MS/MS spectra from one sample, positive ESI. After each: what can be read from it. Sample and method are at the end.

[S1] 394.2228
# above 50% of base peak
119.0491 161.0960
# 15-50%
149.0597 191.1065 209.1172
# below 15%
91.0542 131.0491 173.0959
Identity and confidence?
The ion is C21H32NO6+. Likely class: Benzene and substituted derivatives. RT 7.5 min.

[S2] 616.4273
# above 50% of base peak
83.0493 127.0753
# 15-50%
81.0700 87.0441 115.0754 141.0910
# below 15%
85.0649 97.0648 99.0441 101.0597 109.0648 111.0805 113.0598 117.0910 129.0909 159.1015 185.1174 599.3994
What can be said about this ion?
Likely formula C29H58O12 ([M+NH4]+, ion C29H62NO12+). RT 7.5 min.

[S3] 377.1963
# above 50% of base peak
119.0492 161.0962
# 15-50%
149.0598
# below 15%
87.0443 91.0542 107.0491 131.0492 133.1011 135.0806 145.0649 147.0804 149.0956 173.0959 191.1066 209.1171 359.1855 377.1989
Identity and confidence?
The ion is C21H29O6+. Likely class: Benzene and substituted derivatives. RT 7.5 min.

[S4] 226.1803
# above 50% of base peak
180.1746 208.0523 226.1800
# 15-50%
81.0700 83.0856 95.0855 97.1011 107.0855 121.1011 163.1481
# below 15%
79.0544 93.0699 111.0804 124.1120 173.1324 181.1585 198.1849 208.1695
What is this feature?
The ion is C13H24NO2+. RT 7.4 min.

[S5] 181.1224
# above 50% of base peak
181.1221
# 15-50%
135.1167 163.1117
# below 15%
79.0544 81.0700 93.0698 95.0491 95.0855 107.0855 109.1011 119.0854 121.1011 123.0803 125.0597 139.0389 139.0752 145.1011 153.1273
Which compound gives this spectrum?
C11H16O2, seen as [M+H]+. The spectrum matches Dihydroactinidiolide, CC1(C)CCCC2(C)OC(=O)C=C12 (MSI level 2). RT 7.9 min.

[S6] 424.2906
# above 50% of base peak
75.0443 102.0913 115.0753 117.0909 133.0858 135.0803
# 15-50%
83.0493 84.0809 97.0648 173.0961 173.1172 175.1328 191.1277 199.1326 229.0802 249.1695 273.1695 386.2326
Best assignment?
The ion is C20H42NO8+. RT 7.4 min.

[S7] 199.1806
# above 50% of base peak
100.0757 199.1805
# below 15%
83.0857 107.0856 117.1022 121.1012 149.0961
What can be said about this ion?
Likely formula C11H22N2O ([M+H]+, ion C11H23N2O+). RT 7.5 min.

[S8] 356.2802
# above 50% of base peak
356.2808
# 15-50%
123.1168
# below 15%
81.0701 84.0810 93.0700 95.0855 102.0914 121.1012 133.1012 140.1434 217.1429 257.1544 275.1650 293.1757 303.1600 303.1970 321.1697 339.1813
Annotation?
Likely formula C20H37NO4 ([M+H]+, ion C20H38NO4+). Likely class: Fatty Acyls. RT 7.7 min.

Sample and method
Source given for the study: environmental samples
MS platform: Q Exactive
Preparation in this study: DOM extracted from seawater by solid-phase extraction (PPL cartridges); analysed by LC-MS on a Q Exactive.
Setting: coral reef
Method: Q Exactive LC-MS
Material: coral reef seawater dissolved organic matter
Extract: solid-phase extraction (PPL)
Data set: DOM - Curacao Coral Reef
